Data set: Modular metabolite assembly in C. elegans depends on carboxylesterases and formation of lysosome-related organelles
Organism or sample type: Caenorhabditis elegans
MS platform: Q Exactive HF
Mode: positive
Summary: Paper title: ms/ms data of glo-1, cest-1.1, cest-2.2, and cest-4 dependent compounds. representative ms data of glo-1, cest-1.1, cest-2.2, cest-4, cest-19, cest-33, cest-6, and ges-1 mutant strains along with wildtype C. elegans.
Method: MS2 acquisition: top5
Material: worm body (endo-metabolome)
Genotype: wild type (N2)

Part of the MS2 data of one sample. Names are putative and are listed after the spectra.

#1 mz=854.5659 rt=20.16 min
++++, above 50% of base peak	146.9818 [C2H5NaO4P+] / 184.0733
+++, 15-50%	86.0969 [C5H12N+] / 671.5021
++, 4-15%	81.0704 [C6H9+] / 93.0703 [C7H9+] / 95.0858 [C7H11+] / 489.2361 / 649.5198
#2 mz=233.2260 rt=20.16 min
++++, above 50% of base peak	121.1014 [C9H13+] / 135.1170 [C10H15+] / 149.1326 [C11H17+] / 233.2262 [C17H29+ (precursor)]
+++, 15-50%	67.0548 [C5H7+] / 81.0705 [C6H9+] / 93.0703 [C7H9+] / 95.0860 [C7H11+] / 107.0857 [C8H11+] / 109.1015 [C8H13+] / 123.1170 [C9H15+] / 163.1479 [C12H19+] / 177.1638 [C13H21+]
++, 4-15%	137.1324 [C10H17+]
#3 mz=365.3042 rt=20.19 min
++++, above 50% of base peak	67.0549 [C5H7+] / 81.0705 [C6H9+] / 83.0860 [C6H11+] / 95.0860 [C7H11+] / 109.1015 [C8H13+] / 365.3065 [C23H41O3+ (precursor)]
+++, 15-50%	55.0550 [C4H7+] / 57.0342 [C3H5O+] / 69.0706 [C5H9+] / 97.1015 [C7H13+] / 121.1014 [C9H13+] / 123.1172 [C9H15+] / 135.1169 [C10H15+] / 291.2696 [C20H35O+]
#4 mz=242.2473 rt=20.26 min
++++, above 50% of base peak	242.2476 [C15H32NO+ (precursor)]
+++, 15-50%	69.0706 [C5H9+] / 70.0658 [C4H8N+] / 83.0861 [C6H11+] / 84.0813 [C5H10N+]
++, 4-15%	55.0550 [C4H7+] / 56.0502 [C3H6N+] / 57.0707 [C4H9+] / 71.0862 [C5H11+] / 97.1015 [C7H13+] / 200.1643 / 208.8841 / 224.2378 [C15H30N+] / 237.8885
#5 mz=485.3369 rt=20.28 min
++++, above 50% of base peak	467.3273 [C29H43N2O3+]
+++, 15-50%	203.0816 [C11H11N2O2+]
++, 4-15%	85.0291 [C4H5O2+] / 184.0731 / 397.3208 / 421.3209 [C25H43NO4+•] / 425.3159 / 485.3391 [C29H45N2O4+ (precursor)]
#6 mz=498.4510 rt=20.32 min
++++, above 50% of base peak	85.0289 [C4H5O2+]
+++, 15-50%	498.4507 [C30H60NO4+ (precursor)]
++, 4-15%	60.0814 [C3H10N+]
#7 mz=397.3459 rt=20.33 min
++++, above 50% of base peak	397.3477 [C28H45O+ (precursor)]
+++, 15-50%	159.1173 [C12H15+] / 271.2421 [C20H31+] / 379.3384 [C28H43+]
++, 4-15%	57.0706 [C4H9+] / 81.0705 [C6H9+] / 93.0706 [C7H9+] / 95.0859 [C7H11+] / 169.0761 / 173.1329 [C13H17+] / 185.1330 [C14H17+] / 257.2256 / 267.2106 / 285.2225 [C20H29O+]
#8 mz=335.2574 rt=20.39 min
++++, above 50% of base peak	95.0859 [C7H11+]
+++, 15-50%	303.2316
++, 4-15%	69.0705 [C5H9+] / 81.0704 [C6H9+] / 109.1015 [C8H13+] / 123.1170 [C9H15+] / 131.0857 [C10H11+] / 137.1325 [C10H17+] / 145.1012 [C11H13+] / 151.1481 [C11H19+] / 191.1066 [C12H15O2+] / 207.2107 [C15H27+] / 257.2261
#9 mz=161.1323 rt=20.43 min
++++, above 50% of base peak	91.0546 [C7H7+] / 119.0857 [C9H11+] / 161.1324 [C12H17+ (precursor)]
+++, 15-50%	105.0702 [C8H9+] / 117.0700 [C9H9+] / 133.1012 [C10H13+]
++, 4-15%	67.0550 [C5H7+] / 79.0547 [C6H7+] / 81.0705 [C6H9+] / 93.0704 [C7H9+] / 95.0859 [C7H11+] / 143.0855
+, below 4%	107.0859 [C8H11+]
#10 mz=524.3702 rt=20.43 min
++++, above 50% of base peak	383.3518
+++, 15-50%	62.0608 [C2H8NO+]
++, 4-15%	57.0707 [C4H9+] / 71.0862 [C5H11+] / 85.1017 [C6H13+] / 95.0860 [C7H11+] / 109.1015 [C8H13+] / 155.0104 [C3H8O5P+] / 352.3573
#11 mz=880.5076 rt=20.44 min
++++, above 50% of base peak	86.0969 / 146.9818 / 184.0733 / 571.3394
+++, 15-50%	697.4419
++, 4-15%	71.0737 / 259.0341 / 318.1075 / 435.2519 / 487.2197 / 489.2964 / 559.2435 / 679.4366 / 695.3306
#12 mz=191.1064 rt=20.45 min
++++, above 50% of base peak	173.0961 [C12H13O+] / 191.1066 [C12H15O2+ (precursor)]
+++, 15-50%	145.1013 [C11H13+] / 147.0804 [C10H11O+]
+, below 4%	149.0962 [C10H13O+]
#13 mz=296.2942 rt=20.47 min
++++, above 50% of base peak	57.0707 [C4H9+] / 69.0706 [C5H9+] / 83.0861 [C6H11+] / 95.0859 [C7H11+] / 97.1017 [C7H13+] / 296.2947 [C19H38NO+ (precursor)]
+++, 15-50%	71.0861 [C5H11+] / 81.0704 [C6H9+] / 100.0761 [C5H10NO+] / 109.1017 [C8H13+] / 114.0915 [C6H12NO+] / 135.1169 [C10H15+] / 261.2580 [C19H33+] / 279.2686 [C19H35O+]
#14 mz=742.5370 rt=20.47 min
++++, above 50% of base peak	67.0549 [C5H7+] / 81.0704 [C6H9+] / 95.0860 [C7H11+] / 109.1016 [C8H13+] / 601.5191 [C39H69O4+]
+++, 15-50%	69.0706 [C5H9+] / 83.0861 [C6H11+] / 93.0704 [C7H9+] / 97.1016 [C7H13+] / 107.0860 [C8H11+] / 121.1013 [C9H13+] / 123.1171 [C9H15+] / 135.1169 [C10H15+] / 184.0733 [C5H15NO4P+]
#15 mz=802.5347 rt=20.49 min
++++, above 50% of base peak	184.0734
+++, 15-50%	86.0969 [C5H12N+] / 146.9819 [C2H5NaO4P+] / 619.4703
++, 4-15%	67.0548 [C5H7+] / 95.0861 [C7H11+] / 184.0098 / 244.1112 / 313.2707 / 577.5396 / 695.0489 / 697.5552 [C41H78O6P+]
#16 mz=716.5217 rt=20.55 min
++++, above 50% of base peak	184.0734 [C5H15NO4P+]
+++, 15-50%	57.0707 [C4H9+] / 67.0550 [C5H7+] / 69.0705 [C5H9+] / 71.0861 [C5H11+] / 81.0705 [C6H9+] / 95.0860 [C7H11+] / 109.1016 [C8H13+] / 123.1170 [C9H15+] / 575.5037 [C37H67O4+]
++, 4-15%	83.0861 [C6H11+] / 85.1017 [C6H13+] / 97.1015 [C7H13+] / 135.1173 [C10H15+]
#17 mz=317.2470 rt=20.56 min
++++, above 50% of base peak	317.2473 [C21H33O2+ (precursor)]
+++, 15-50%	81.0705 [C6H9+] / 95.0860 [C7H11+] / 107.0861 [C8H11+] / 109.1016 [C8H13+] / 119.0857 [C9H11+] / 121.1016 [C9H13+] / 133.1013 [C10H13+] / 135.1170 [C10H15+] / 147.1170 [C11H15+] / 161.1323 [C12H17+] / 175.1482 [C13H19+] / 267.2107 [C20H27+] / 285.2212
#18 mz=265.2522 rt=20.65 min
++++, above 50% of base peak	57.0706 [C4H9+] / 69.0705 [C5H9+] / 81.0704 [C6H9+] / 83.0861 [C6H11+] / 95.0859 [C7H11+] / 97.1016 [C7H13+] / 121.1013 [C9H13+] / 247.2421 [C18H31+] / 265.2526 [C18H33O+ (precursor)]
+++, 15-50%	55.0550 [C4H7+] / 67.0549 [C5H7+] / 109.1015 [C8H13+] / 135.1171 [C10H15+] / 149.1324 [C11H17+]
#19 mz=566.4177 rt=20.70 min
++++, above 50% of base peak	104.1074 [C5H14NO+] / 184.0733 [C5H15NO4P+]
++, 4-15%	86.0969 [C5H12N+]
#20 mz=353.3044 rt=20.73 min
++++, above 50% of base peak	69.0705 [C5H9+] / 81.0705 [C6H9+] / 83.0861 [C6H11+] / 95.0860 [C7H11+] / 97.1016 [C7H13+] / 109.1015 [C8H13+] / 353.3050 [C22H41O3+ (precursor)]
+++, 15-50%	55.0550 [C4H7+] / 57.0342 [C3H5O+] / 57.0706 [C4H9+] / 67.0549 [C5H7+] / 111.1171 [C8H15+] / 121.1013 [C9H13+] / 135.1169 [C10H15+]

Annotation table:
1 (854.5659): Ion formula C48H82NNaO8P+; adduct and structure open. Class: Glycerophospholipids. This ion alone may not settle the call. Estimated probability 0.90.
2 (233.2260): Ion formula C17H29+; adduct and structure open.
Possible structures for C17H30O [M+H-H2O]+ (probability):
- heptadeca-7,9,12-trien-6-ol, CCCCC=CCC=CC=CC(O)CCCCC (0.08)
- C=CCCCCCC(O)C=CC=CCCCCC (in silico) (0.04)
- something else (0.88)
3 (365.3042): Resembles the [M+H-H2O]+ spectrum of MG 16:1 (m/z 311.2581); the precursor differs by +C4H6. That gives C23H41O3+. The link is tentative.
4 (242.2473): C15H32NO+; most likely C15H31NO as [M+H]+. No structure assigned. Estimated probability 0.91.
5 (485.3369): C29H45N2O4+; most likely C29H44N2O4 as [M+H]+. No structure assigned.
6 (498.4510): CAR 23:0, C30H59NO4, [M+H]+; acylcarnitine by its class-specific fragments.
7 (397.3459): Ion formula C28H45O+; adduct and structure open. Class: Steroids and steroid derivatives.
8 (335.2574): C21H35O3+; most likely C21H34O3 as [M+H]+. No structure assigned.
Possible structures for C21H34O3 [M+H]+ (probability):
- COC12CCC3(C)C(CCC3C(C)CCCC(C)C)C1=CC(=O)O2 (in silico) (0.12)
- something else (0.88)
9 (161.1323): Ion formula C12H17+; adduct and structure open.
10 (524.3702): Level 3: LPE 21:0 | C26H54NO7P | [M+H]+.
11 (880.5076): Unknown.
12 (191.1064): Ion formula C12H15O2+; adduct and structure open.
13 (296.2942): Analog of FA 18:1 amide; mass difference +14.0157, +CH2. Formula C19H37NO, [M+H]+. Suggests one more CH2 (methylated form or homolog).
14 (742.5370): Ion formula C41H77NO8P+; adduct and structure open. Class: Glycerophospholipids.
15 (802.5347): Ion formula C44H78NNaO8P+; adduct and structure open. Class: Glycerophospholipids. Estimated probability 0.97.
16 (716.5217): Ion formula C39H75NO8P+; adduct and structure open. Class: Glycerophospholipids.
17 (317.2470): Ion formula C21H33O2+; adduct and structure open. Estimated probability 1.00.
18 (265.2522): Ion formula C18H33O+; adduct and structure open. Class: Fatty Acyls. Estimated probability 1.00.
19 (566.4177): Level 3: LPC 21:0 | C29H60NO7P | [M+H]+. The spectrum gives chain length, not branching or attachment site.
20 (353.3044): Ion formula C22H41O3+; adduct and structure open. Class: Glycerolipids.
